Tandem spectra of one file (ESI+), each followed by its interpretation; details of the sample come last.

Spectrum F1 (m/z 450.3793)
83.0857,2.6 | 85.1014,17.5 [C6H13+] | 87.0442,15.0 [C4H7O2+] | 89.0598,100.0 | 97.1013,3.8 | 107.0704,4.8 [C4H11O3+] | 111.1170,4.1 [C8H15+] | 113.1325,2.1 | 117.0912,3.1 | 133.0861,57.5 | 151.0966,3.6 | 169.1955,2.2 | 177.1125,14.6 | 195.1231,3.4 | 213.2218,2.0 | 239.1494,21.0 [C10H23O6+] | 257.2481,4.7 [C16H33O2+] | 301.2741,2.8 | 407.3377,24.6 [C22H47O6+]
Which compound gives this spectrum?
The ion is C24H52NO6+. Likely class: Organooxygen compounds. Eluted at 12.3 min.

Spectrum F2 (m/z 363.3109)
85.1013,19.3 [C6H13+] | 89.0598,100.0 | 97.1011,3.3 | 107.0704,8.3 [C4H11O3+] | 133.0860,35.4 | 151.0967,6.6 [C6H15O4+] | 177.1125,6.1 | 195.1228,19.0 [C8H19O5+] | 363.3117,5.6 [C20H43O5+ precursor]
Identity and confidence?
The ion is C20H43O5+. Likely class: Organooxygen compounds. Eluted at 12.4 min.

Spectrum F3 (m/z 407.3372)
85.1013,17.8 [C6H13+] | 87.0442,2.3 [C4H7O2+] | 89.0599,100.0 | 90.0633,2.3 | 97.1014,3.1 [C7H13+] | 107.0704,5.1 | 117.0912,2.4 [C6H13O2+] | 133.0860,41.3 | 151.0965,3.6 [C6H15O4+] | 177.1124,7.2 | 195.1231,4.5 [C8H19O5+] | 239.1490,5.7 [C10H23O6+] | 364.3134,4.0 | 407.3374,2.0 [C22H47O6+ precursor]
What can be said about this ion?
Tentative: Laureth-5 (C22H46O6, [M+H]+), CCCCCCCCCCCCOCCOCCOCCOCCOCCO, or a close isomer. Chain isomers are possible. (Organooxygen compounds). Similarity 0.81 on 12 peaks. Eluted at 12.4 min.

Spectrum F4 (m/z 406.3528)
85.1013,18.7 [C6H13+] | 87.0442,2.6 | 89.0599,100.0 | 97.1014,2.9 | 107.0704,7.2 [C4H11O3+] | 111.1170,2.9 | 133.0861,43.0 | 151.0967,6.2 [C6H15O4+] | 177.1122,11.2 | 195.1230,42.3 [C8H19O5+] | 257.2478,3.6 | 363.3113,39.1 [C20H43O5+]
Annotation?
The ion is C22H48NO5+. Likely class: Organooxygen compounds. Eluted at 12.4 min.

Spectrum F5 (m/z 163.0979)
79.0293,2.2 | 81.0449,31.9 [C4H5N2+] | 82.0528,27.2 | 95.0605,12.6 [C5H7N2+] | 97.0762,10.9 [C5H9N2+] | 98.0716,2.4 | 105.0336,13.3 | 120.0557,3.0 | 121.0761,4.5 [C7H9N2+] | 122.0714,100.0 [C6H8N3+] | 123.0792,24.6 [C6H9N3+•] | 136.0871,49.3 [C7H10N3+] | 140.0820,13.8 | 163.0980,86.9 [C8H11N4+ precursor]
What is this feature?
The ion is C8H11N4+. Eluted at 12.4 min.

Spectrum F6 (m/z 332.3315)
91.0543,45.8 [C7H7+] | 119.0858,3.2 [C9H11+] | 136.1121,1.0 | 240.2689,28.1 [C16H34N+] | 332.3316,100.0 [C23H42N+ precursor]
What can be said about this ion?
The ion is C23H42N+. Likely class: Benzene and substituted derivatives. Eluted at 12.4 min.

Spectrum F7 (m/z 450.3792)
85.1014,14.3 [C6H13+] | 89.0599,100.0 | 97.1012,3.0 | 107.0705,2.6 | 111.1169,2.6 | 133.0861,45.5 | 151.0969,5.8 [C6H15O4+] | 169.1953,2.4 | 177.1123,11.8 | 195.1228,3.0 | 239.1494,17.6 [C10H23O6+] | 257.2491,4.1 | 407.3363,22.2 [C22H47O6+]
Which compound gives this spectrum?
The ion is C24H52NO6+. Eluted at 12.5 min.

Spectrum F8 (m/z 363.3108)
85.1014,17.5 [C6H13+] | 89.0599,100.0 | 97.1012,2.4 | 107.0705,6.1 [C4H11O3+] | 133.0861,35.4 | 151.0967,6.7 [C6H15O4+] | 177.1124,6.1 | 195.1227,15.7 [C8H19O5+] | 363.3121,5.0 [C20H43O5+ precursor]
Identity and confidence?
The ion is C20H43O5+. Likely class: Organooxygen compounds. Eluted at 12.5 min.

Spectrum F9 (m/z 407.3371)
85.1014,17.0 [C6H13+] | 87.0442,2.0 [C4H7O2+] | 89.0599,100.0 | 97.1012,3.1 [C7H13+] | 107.0705,4.3 | 111.1169,2.3 [C8H15+] | 133.0861,41.7 | 151.0969,3.8 [C6H15O4+] | 177.1123,7.3 | 195.1229,4.9 [C8H19O5+] | 239.1494,6.9 [C10H23O6+] | 364.3164,3.9 | 407.3404,2.3 [C22H47O6+ precursor]
What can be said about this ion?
Level 3: C22H46O6 | [M+H]+ | Laureth-5 or isomer | CCCCCCCCCCCCOCCOCCOCCOCCOCCO Chain, branch and double-bond positions are not determined. Belongs to Organooxygen compounds. May be an in-source fragment of F7. Eluted at 12.5 min.

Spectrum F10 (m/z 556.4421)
85.1013,18.7 [C6H13+] | 87.0443,5.6 [C4H7O2+] | 89.0599,100.0 [C4H9O2+] | 97.1014,4.5 [C7H13+] | 99.1170,2.5 | 107.0704,4.8 [C4H11O3+] | 111.1170,2.9 | 113.1324,2.2 | 117.0911,5.3 [C6H13O2+] | 133.0861,53.2 [C6H13O3+] | 169.1956,2.8 | 177.1123,17.7 [C8H17O4+] | 213.2216,3.0 | 221.1386,2.7 | 257.2473,5.1 [C16H33O2+] | 283.1760,2.3 | 301.2740,3.5 | 371.2284,4.5 [C16H35O9+] | 474.3480,8.7 | 476.3543,3.9 | 539.4157,7.5 [C28H59O9+]
What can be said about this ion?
The ion is C28H62NO9+. Likely class: Organooxygen compounds. Eluted at 12.6 min.

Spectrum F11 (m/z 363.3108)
85.1014,17.3 [C6H13+] | 89.0598,100.0 | 97.1012,2.5 | 107.0705,7.6 [C4H11O3+] | 133.0861,38.1 | 151.0966,4.3 [C6H15O4+] | 177.1120,5.6 | 195.1229,16.8 [C8H19O5+] | 363.3110,4.9 [C20H43O5+ precursor]
Best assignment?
The ion is C20H43O5+. Likely class: Organooxygen compounds. Eluted at 12.6 min.

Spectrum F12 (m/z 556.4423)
85.1013,17.4 [C6H13+] | 87.0442,5.0 [C4H7O2+] | 89.0598,100.0 [C4H9O2+] | 97.1012,4.3 [C7H13+] | 99.1169,2.9 | 107.0704,3.4 | 111.1170,2.7 | 117.0911,5.2 [C6H13O2+] | 133.0860,51.1 [C6H13O3+] | 177.1122,15.7 [C8H17O4+] | 213.2214,2.3 | 221.1379,2.6 | 257.2474,6.1 [C16H33O2+] | 301.2734,4.2 [C18H37O3+] | 371.2279,3.7 | 474.3494,3.7 | 539.4161,7.0 [C28H59O9+]
Best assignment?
The ion is C28H62NO9+. Likely class: Organooxygen compounds. Eluted at 12.7 min.

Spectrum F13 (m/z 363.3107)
83.0859,2.0 | 85.1014,18.6 [C6H13+] | 89.0598,100.0 | 97.1013,3.0 | 107.0702,7.3 [C4H11O3+] | 133.0860,33.8 | 151.0965,4.8 [C6H15O4+] | 177.1123,7.7 | 195.1229,18.3 [C8H19O5+] | 363.3115,4.3 [C20H43O5+ precursor]
Which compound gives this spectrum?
The ion is C20H43O5+. Likely class: Organooxygen compounds. Eluted at 12.7 min.

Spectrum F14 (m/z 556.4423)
85.1014,17.5 [C6H13+] | 87.0442,5.6 [C4H7O2+] | 89.0599,100.0 [C4H9O2+] | 97.1013,3.7 | 99.1170,2.9 | 107.0704,2.8 | 111.1170,3.0 | 117.0911,5.8 [C6H13O2+] | 133.0861,51.4 [C6H13O3+] | 169.1952,2.3 | 177.1124,16.1 [C8H17O4+] | 221.1387,2.2 | 257.2480,6.1 [C16H33O2+] | 301.2746,3.3 | 371.2278,4.1 [C16H35O9+] | 474.3481,3.8 | 539.4160,6.4 [C28H59O9+]
What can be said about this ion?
The ion is C28H62NO9+. Eluted at 12.8 min.

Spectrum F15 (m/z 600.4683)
85.1014,19.0 [C6H13+] | 87.0442,7.0 [C4H7O2+] | 89.0599,100.0 [C4H9O2+] | 97.0764,2.6 | 97.1014,4.3 [C7H13+] | 99.1169,2.4 | 107.0703,2.6 | 111.1169,2.7 | 117.0912,8.8 [C6H13O2+] | 131.0704,2.2 | 133.0861,52.5 [C6H13O3+] | 177.1124,15.9 [C8H17O4+] | 213.2207,2.5 | 221.1385,2.5 | 257.2475,6.8 [C16H33O2+] | 301.2748,3.4 | 518.3748,11.7 | 520.3807,6.4 | 583.4427,5.5 [C30H63O10+] | 600.4724,2.2 [C30H66NO10+ precursor]
Best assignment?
The ion is C30H66NO10+. Eluted at 12.9 min.

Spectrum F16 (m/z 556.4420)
85.1014,17.0 [C6H13+] | 87.0442,4.6 [C4H7O2+] | 89.0599,100.0 [C4H9O2+] | 97.1013,3.9 | 99.1170,2.7 | 107.0704,3.2 | 111.1170,3.1 | 117.0911,6.4 [C6H13O2+] | 133.0861,52.6 [C6H13O3+] | 169.1954,2.3 | 177.1124,16.5 [C8H17O4+] | 213.2216,2.0 | 221.1389,2.3 | 257.2477,6.6 [C16H33O2+] | 283.1756,2.0 | 301.2741,4.4 [C18H37O3+] | 371.2277,4.0 | 539.4156,8.1 [C28H59O9+]
What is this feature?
The ion is C28H62NO9+. Likely class: Organooxygen compounds. Eluted at 13.0 min.

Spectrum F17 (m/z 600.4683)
85.1014,16.7 [C6H13+] | 87.0443,6.2 [C4H7O2+] | 89.0599,100.0 [C4H9O2+] | 97.1014,3.7 | 99.1169,2.5 | 107.0705,2.5 | 111.1170,2.8 | 117.0911,6.4 [C6H13O2+] | 133.0861,47.7 [C6H13O3+] | 177.1124,15.8 [C8H17O4+] | 213.2218,2.4 | 221.1389,2.5 | 257.2481,5.8 [C16H33O2+] | 301.2733,3.6 | 415.2536,2.1 | 518.3766,4.7 | 520.3801,3.3 | 583.4419,5.5 [C30H63O10+] | 600.4726,2.3 [C30H66NO10+ precursor]
What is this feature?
The ion is C30H66NO10+. Likely class: Organooxygen compounds. Eluted at 13.0 min.

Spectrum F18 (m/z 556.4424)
85.1014,19.0 [C6H13+] | 87.0442,5.0 [C4H7O2+] | 89.0599,100.0 [C4H9O2+] | 97.1013,4.5 [C7H13+] | 99.1169,3.0 | 107.0704,3.2 | 111.1170,3.4 | 117.0911,6.4 [C6H13O2+] | 133.0861,52.2 [C6H13O3+] | 177.1124,17.4 [C8H17O4+] | 213.2214,2.3 | 221.1386,2.3 | 257.2478,6.0 [C16H33O2+] | 301.2741,3.6 | 371.2280,4.3 [C16H35O9+] | 539.4160,7.3 [C28H59O9+]
What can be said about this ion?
The ion is C28H62NO9+. Likely class: Organooxygen compounds. Eluted at 13.1 min.

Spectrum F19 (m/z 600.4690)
85.1014,17.4 [C6H13+] | 87.0443,6.5 [C4H7O2+] | 89.0599,100.0 [C4H9O2+] | 97.1014,4.2 [C7H13+] | 99.1170,2.9 | 107.0706,2.1 | 111.1171,2.7 | 117.0912,7.6 [C6H13O2+] | 131.0702,2.0 | 133.0861,52.1 [C6H13O3+] | 169.1954,2.0 | 177.1125,16.5 [C8H17O4+] | 213.2218,2.3 | 221.1390,2.5 | 257.2479,7.2 [C16H33O2+] | 301.2742,3.9 | 415.2525,2.8 | 518.3754,5.7 | 520.3810,3.4 | 583.4411,5.3 [C30H63O10+]
What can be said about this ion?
The ion is C30H66NO10+. Likely class: Organooxygen compounds. Eluted at 13.1 min.

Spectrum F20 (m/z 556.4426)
85.1014,17.5 [C6H13+] | 87.0443,5.6 [C4H7O2+] | 89.0599,100.0 [C4H9O2+] | 97.1013,3.9 | 99.1170,2.6 | 107.0704,3.0 | 111.1170,2.6 | 117.0912,5.6 [C6H13O2+] | 133.0861,49.7 [C6H13O3+] | 177.1125,16.8 [C8H17O4+] | 213.2217,2.2 | 221.1390,2.8 | 257.2480,6.3 [C16H33O2+] | 301.2742,3.4 | 371.2284,3.9 | 539.4166,7.1 [C28H59O9+]
Which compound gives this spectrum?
The ion is C28H62NO9+. Likely class: Organooxygen compounds. Eluted at 13.2 min.

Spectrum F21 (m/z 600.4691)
85.1014,17.7 [C6H13+] | 87.0443,6.6 [C4H7O2+] | 89.0599,100.0 [C4H9O2+] | 97.1014,4.0 [C7H13+] | 99.1171,2.6 | 107.0705,3.0 | 111.1170,3.0 | 117.0912,7.1 [C6H13O2+] | 131.0705,2.1 | 133.0862,55.6 [C6H13O3+] | 177.1125,16.2 [C8H17O4+] | 213.2215,2.8 | 221.1390,2.4 | 257.2480,6.4 [C16H33O2+] | 301.2742,4.1 [C18H37O3+] | 415.2565,2.3 | 518.3749,4.9 | 520.3802,2.5 | 583.4417,4.7 [C30H63O10+] | 600.4742,2.1 [C30H66NO10+ precursor]
What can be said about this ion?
The ion is C30H66NO10+. Likely class: Organooxygen compounds. Eluted at 13.2 min.

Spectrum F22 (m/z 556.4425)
85.1014,18.8 [C6H13+] | 87.0442,4.9 [C4H7O2+] | 89.0599,100.0 [C4H9O2+] | 97.1013,4.1 [C7H13+] | 99.1170,3.2 | 107.0704,3.3 | 111.1170,2.9 | 117.0912,5.7 [C6H13O2+] | 133.0861,50.2 [C6H13O3+] | 177.1124,15.8 [C8H17O4+] | 213.2216,2.2 | 221.1387,2.2 | 257.2480,7.1 [C16H33O2+] | 301.2746,3.1 | 371.2283,3.8 | 539.4163,7.4 [C28H59O9+]
Best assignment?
The ion is C28H62NO9+. Likely class: Organooxygen compounds. Eluted at 13.3 min.

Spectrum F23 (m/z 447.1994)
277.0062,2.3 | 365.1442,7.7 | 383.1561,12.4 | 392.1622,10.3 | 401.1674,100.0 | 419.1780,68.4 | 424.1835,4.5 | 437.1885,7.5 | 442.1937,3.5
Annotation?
Unknown. Eluted at 13.4 min.

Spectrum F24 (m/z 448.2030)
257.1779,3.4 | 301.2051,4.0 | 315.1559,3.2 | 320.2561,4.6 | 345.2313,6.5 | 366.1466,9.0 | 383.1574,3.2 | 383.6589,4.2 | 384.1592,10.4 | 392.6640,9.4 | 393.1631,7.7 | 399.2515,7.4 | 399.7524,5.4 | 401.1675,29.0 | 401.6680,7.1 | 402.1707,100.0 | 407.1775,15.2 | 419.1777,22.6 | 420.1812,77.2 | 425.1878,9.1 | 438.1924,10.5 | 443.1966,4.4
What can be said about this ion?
No annotation. Eluted at 13.5 min.

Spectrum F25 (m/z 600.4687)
85.1014,16.8 [C6H13+] | 87.0444,5.0 [C4H7O2+] | 89.0598,100.0 [C4H9O2+] | 97.1012,3.9 | 99.1169,2.9 | 107.0704,3.1 | 111.1168,3.5 | 117.0912,7.6 [C6H13O2+] | 131.0707,2.5 | 133.0861,50.2 [C6H13O3+] | 177.1122,14.9 [C8H17O4+] | 213.2215,2.4 | 221.1396,2.5 | 257.2471,7.1 [C16H33O2+] | 301.2735,3.8 | 415.2539,2.3 | 518.3720,2.1 | 577.1216,2.4 | 583.4459,4.4 | 600.4689,2.0 [C30H66NO10+ precursor]
Annotation?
The ion is C30H66NO10+. Eluted at 13.5 min.

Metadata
Source given for the study: environmental samples
Instrument: Q Exactive
Sample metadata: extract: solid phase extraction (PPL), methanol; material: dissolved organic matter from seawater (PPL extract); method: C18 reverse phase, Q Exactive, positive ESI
Project: Lab ETNP 2017 and 2018
Accession: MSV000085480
